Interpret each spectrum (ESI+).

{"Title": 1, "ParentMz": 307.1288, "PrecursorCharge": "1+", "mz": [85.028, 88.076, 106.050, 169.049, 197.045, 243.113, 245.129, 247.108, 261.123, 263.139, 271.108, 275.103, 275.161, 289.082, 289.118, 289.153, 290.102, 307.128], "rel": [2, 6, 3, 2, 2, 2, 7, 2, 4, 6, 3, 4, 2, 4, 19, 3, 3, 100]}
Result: Ion formula C15H19N2O5+; adduct and structure open. Elutes at 7.2 min.
Peak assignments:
  307.128 = precursor
  290.102 = C15H16NO5+ (NH3 lost)
  289.118 = C15H17N2O4+ (H2O lost)
  275.103 = C14H15N2O4+ (CH4O lost)
  271.108 = C15H15N2O3+ (2 H2O lost)
  263.139 = C14H19N2O3+ (CO2 lost)
  261.123 = C14H17N2O3+ (CH2O2 lost)
  247.108 = C13H15N2O3+ (C2H4O2 lost)
  245.129 = C14H17N2O2+ (CH2O3 lost)
  243.113 = C14H15N2O2+ (CH2O2 + H2O lost)
  197.045 = C9H9O5+
  169.049 = C8H9O4+
  106.050 = C3H8NO3+
  88.076 = C4H10NO+
  85.028 = C4H5O2+

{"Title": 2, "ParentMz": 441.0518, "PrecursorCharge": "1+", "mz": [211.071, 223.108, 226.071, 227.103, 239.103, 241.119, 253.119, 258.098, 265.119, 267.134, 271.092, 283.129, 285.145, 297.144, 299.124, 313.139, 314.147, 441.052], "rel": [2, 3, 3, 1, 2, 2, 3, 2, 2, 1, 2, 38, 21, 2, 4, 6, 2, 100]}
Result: No annotation. Elutes at 7.3 min.

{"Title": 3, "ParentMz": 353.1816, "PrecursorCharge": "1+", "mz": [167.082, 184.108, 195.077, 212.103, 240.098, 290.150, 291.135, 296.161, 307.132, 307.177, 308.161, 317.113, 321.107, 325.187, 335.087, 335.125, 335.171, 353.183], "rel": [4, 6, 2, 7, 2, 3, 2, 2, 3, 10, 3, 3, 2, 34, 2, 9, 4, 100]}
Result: Ion formula C16H25N4O5+; adduct and structure open. Elutes at 7.2 min.
Peak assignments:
  353.183 = precursor
  335.171 = C16H23N4O4+ (H2O lost)
  325.187 = C15H25N4O4+ (CO lost)
  308.161 = C15H22N3O4+ (CH3NO lost)
  307.177 = C15H23N4O3+ (CH2O2 lost)
  296.161 = C14H22N3O4+ (C2H3NO lost)
  290.150 = C15H20N3O3+ (CH5NO2 lost)
  240.098 = C10H14N3O4+
  212.103 = C9H14N3O3+
  195.077 = C9H11N2O3+
  184.108 = C8H14N3O2+
  167.082 = C8H11N2O2+

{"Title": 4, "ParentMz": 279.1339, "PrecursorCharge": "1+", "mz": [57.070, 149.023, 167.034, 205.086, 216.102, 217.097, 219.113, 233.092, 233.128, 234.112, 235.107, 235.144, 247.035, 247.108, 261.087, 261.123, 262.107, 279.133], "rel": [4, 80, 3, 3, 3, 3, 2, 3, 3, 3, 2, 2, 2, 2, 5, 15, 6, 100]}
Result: Ion formula C14H19N2O4+; adduct and structure open. Elutes at 7.2 min.
Peak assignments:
  279.133 = precursor
  262.107 = C14H16NO4+ (NH3 lost)
  261.123 = C14H17N2O3+ (H2O lost)
  233.128 = C13H17N2O2+ (CH2O2 lost)
  149.023 = C8H5O3+
  57.070 = C4H9+

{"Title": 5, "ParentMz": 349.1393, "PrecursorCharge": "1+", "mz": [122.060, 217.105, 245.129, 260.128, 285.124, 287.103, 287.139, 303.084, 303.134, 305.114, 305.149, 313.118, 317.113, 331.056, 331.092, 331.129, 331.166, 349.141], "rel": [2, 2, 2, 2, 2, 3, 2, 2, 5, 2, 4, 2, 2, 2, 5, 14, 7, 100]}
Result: Ion formula C17H21N2O6+; adduct and structure open. Elutes at 7.3 min.
Peak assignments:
  349.141 = precursor
  331.129 = C17H19N2O5+ (H2O lost)
  317.113 = C16H17N2O5+ (CH4O lost)
  313.118 = C17H17N2O4+ (2 H2O lost)
  305.149 = C16H21N2O4+ (CO2 lost)
  305.114 = C15H17N2O5+ (C2H4O lost)
  303.134 = C16H19N2O4+ (CH2O2 lost)
  287.139 = C16H19N2O3+ (CH2O3 lost)
  287.103 = C15H15N2O4+ (C2H6O2 lost)
  285.124 = C16H17N2O3+ (CH2O2 + H2O lost)
  260.128 = C15H18NO3+ (C2H3NO3 lost)
  245.129 = C14H17N2O2+
  122.060 = C7H8NO+

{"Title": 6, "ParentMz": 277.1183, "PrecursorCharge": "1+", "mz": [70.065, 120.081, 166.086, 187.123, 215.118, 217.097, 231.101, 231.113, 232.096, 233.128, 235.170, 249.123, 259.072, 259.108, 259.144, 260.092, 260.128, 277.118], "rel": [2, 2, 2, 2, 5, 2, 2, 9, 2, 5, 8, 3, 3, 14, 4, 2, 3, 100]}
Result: Ion formula C14H17N2O4+; adduct and structure open. Elutes at 7.3 min.
Peak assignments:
  277.118 = precursor
  260.092 = C14H14NO4+ (NH3 lost)
  259.108 = C14H15N2O3+ (H2O lost)
  249.123 = C13H17N2O3+ (CO lost)
  233.128 = C13H17N2O2+ (CO2 lost)
  232.096 = C13H14NO3+ (CH3NO lost)
  231.113 = C13H15N2O2+ (CH2O2 lost)
  217.097 = C12H13N2O2+ (C2H4O2 lost)
  215.118 = C13H15N2O+ (CH2O3 lost)
  187.123 = C12H15N2+ (C2H2O4 lost)
  166.086 = C9H12NO2+
  120.081 = C8H10N+
  70.065 = C4H8N+

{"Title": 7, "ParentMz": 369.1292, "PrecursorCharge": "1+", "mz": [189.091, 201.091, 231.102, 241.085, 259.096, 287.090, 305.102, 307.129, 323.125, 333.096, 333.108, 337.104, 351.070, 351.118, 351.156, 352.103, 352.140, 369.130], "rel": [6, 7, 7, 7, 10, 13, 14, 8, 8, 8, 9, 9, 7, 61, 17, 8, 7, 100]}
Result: Ion formula C16H21N2O8+; adduct and structure open. Elutes at 7.3 min.
Peak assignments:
  369.130 = precursor
  352.103 = C16H18NO8+ (NH3 lost)
  351.118 = C16H19N2O7+ (H2O lost)
  337.104 = C15H17N2O7+ (CH4O lost)
  333.108 = C16H17N2O6+ (2 H2O lost)
  323.125 = C15H19N2O6+ (CH2O2 lost)
  307.129 = C15H19N2O5+ (CH2O3 lost)
  259.096 = C15H15O4+
  241.085 = C15H13O3+
  231.102 = C14H15O3+
  201.091 = C13H13O2+
  189.091 = C12H13O2+

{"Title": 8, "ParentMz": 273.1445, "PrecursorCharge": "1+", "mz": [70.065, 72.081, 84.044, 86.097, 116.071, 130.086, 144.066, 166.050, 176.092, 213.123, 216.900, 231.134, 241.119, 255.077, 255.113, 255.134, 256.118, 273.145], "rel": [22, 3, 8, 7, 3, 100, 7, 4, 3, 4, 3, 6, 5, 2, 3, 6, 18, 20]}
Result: C12H21N2O5+; most likely C12H20N2O5 as [M+H]+. No structure assigned. Elutes at 7.1 min.
Peak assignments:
  273.145 = precursor
  256.118 = C12H18NO5+ (NH3 lost)
  255.134 = C12H19N2O4+ (H2O lost)
  241.119 = C11H17N2O4+ (CH4O lost)
  231.134 = C10H19N2O4+ (C2H2O lost)
  213.123 = C10H17N2O3+ (C2H4O2 lost)
  144.066 = C6H10NO3+
  130.086 = C6H12NO2+
  86.097 = C5H12N+
  84.044 = C4H6NO+
  70.065 = C4H8N+
Chance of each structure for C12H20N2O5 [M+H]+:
  COC(=O)C(N)CCC(=O)N1CCCC1C(=O)OC (in silico) (0.17)
  not listed (0.83)

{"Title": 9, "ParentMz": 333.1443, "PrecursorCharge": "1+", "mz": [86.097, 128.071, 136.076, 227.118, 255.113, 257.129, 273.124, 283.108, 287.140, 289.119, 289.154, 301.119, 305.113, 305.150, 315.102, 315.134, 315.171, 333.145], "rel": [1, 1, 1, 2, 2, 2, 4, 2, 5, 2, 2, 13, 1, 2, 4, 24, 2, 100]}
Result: C17H21N2O5+; most likely C17H20N2O5 as [M+H]+. No structure assigned. Elutes at 7.2 min.
Peak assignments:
  333.145 = precursor
  315.134 = C17H19N2O4+ (H2O lost)
  305.150 = C16H21N2O4+ (CO lost)
  305.113 = C15H17N2O5+ (C2H4 lost)
  301.119 = C16H17N2O4+ (CH4O lost)
  289.119 = C15H17N2O4+ (C2H4O lost)
  287.140 = C16H19N2O3+ (CH2O2 lost)
  283.108 = C16H15N2O3+ (CH6O2 lost)
  273.124 = C15H17N2O3+ (C2H4O2 lost)
  257.129 = C15H17N2O2+ (C2H4O3 lost)
  255.113 = C15H15N2O2+ (C2H6O3 lost)
  227.118 = C14H15N2O+
  136.076 = C8H10NO+
  128.071 = C6H10NO2+
  86.097 = C5H12N+

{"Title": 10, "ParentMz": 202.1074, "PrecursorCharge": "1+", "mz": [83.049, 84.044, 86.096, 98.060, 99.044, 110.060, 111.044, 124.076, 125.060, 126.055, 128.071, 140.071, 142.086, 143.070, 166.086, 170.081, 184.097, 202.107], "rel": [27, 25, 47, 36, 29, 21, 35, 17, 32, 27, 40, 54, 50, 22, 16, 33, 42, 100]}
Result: Ion formula C9H16NO4+; adduct and structure open. May be an in-source fragment. Elutes at 7.2 min.
Peak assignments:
  202.107 = precursor
  184.097 = C9H14NO3+ (H2O lost)
  170.081 = C8H12NO3+ (CH4O lost)
  166.086 = C9H12NO2+ (2 H2O lost)
  143.070 = C7H11O3+ (C2H5NO lost)
  142.086 = C7H12NO2+ (C2H4O2 lost)
  140.071 = C7H10NO2+ (C2H6O2 lost)
  128.071 = C6H10NO2+ (C3H6O2 lost)
  126.055 = C6H8NO2+ (C3H8O2 lost)
  125.060 = C7H9O2+ (C2H7NO2 lost)
  124.076 = C7H10NO+ (C2H6O3 lost)
  111.044 = C6H7O2+ (C3H9NO2 lost)
  110.060 = C6H8NO+ (C3H8O3 lost)
  99.044 = C5H7O2+
  98.060 = C5H8NO+
  86.096 = C5H12N+
  84.044 = C4H6NO+
  83.049 = C5H7O+

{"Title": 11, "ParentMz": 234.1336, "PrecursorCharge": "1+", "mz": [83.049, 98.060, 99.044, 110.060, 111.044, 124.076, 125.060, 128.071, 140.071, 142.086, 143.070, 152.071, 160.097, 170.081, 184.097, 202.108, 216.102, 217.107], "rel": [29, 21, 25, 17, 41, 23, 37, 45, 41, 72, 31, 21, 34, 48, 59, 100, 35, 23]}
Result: C10H20NO5+; most likely C10H19NO5 as [M+H]+. No structure assigned. Elutes at 7.2 min.
Peak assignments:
  217.107 = C10H17O5+ (NH3 lost)
  202.108 = C9H16NO4+ (CH4O lost)
  184.097 = C9H14NO3+ (CH6O2 lost)
  170.081 = C8H12NO3+ (C2H8O2 lost)
  160.097 = C7H14NO3+ (C3H6O2 lost)
  152.071 = C8H10NO2+ (C2H10O3 lost)
  143.070 = C7H11O3+ (C3H9NO2 lost)
  142.086 = C7H12NO2+ (C3H8O3 lost)
  140.071 = C7H10NO2+ (C3H10O3 lost)
  128.071 = C6H10NO2+
  125.060 = C7H9O2+
  124.076 = C7H10NO+
  111.044 = C6H7O2+
  110.060 = C6H8NO+
  99.044 = C5H7O2+
  98.060 = C5H8NO+
  83.049 = C5H7O+

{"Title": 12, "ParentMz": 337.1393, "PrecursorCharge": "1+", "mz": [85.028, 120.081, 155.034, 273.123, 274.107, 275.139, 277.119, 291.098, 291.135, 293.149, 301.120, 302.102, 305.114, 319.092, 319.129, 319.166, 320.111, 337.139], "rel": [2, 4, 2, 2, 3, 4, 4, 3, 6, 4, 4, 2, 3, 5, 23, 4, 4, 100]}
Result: Ion formula probably C16H21N2O6+. Elutes at 7.2 min.
Peak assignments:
  337.139 = precursor
  319.129 = C16H19N2O5+ (H2O lost)
  305.114 = C15H17N2O5+ (CH4O lost)
  302.102 = C16H16NO5+ (H2O + NH3 lost)
  293.149 = C15H21N2O4+ (CO2 lost)
  291.135 = C15H19N2O4+ (CH2O2 lost)
  291.098 = C14H15N2O5+ (C2H6O lost)
  277.119 = C14H17N2O4+ (C2H4O2 lost)
  275.139 = C15H19N2O3+ (CH2O3 lost)
  274.107 = C15H16NO4+ (CH5NO2 lost)
  273.123 = C15H17N2O3+ (CH2O2 + H2O lost)
  155.034 = C7H7O4+
  120.081 = C8H10N+
  85.028 = C4H5O2+

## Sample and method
Source given for the study: environmental samples
Study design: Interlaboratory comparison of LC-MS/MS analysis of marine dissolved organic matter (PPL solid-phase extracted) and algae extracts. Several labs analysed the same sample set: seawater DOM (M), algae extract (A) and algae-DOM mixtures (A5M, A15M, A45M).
Sample metadata: material: algae extract 5% in marine DOM; extract: PPL solid-phase extraction; method: laboratory 24
Title: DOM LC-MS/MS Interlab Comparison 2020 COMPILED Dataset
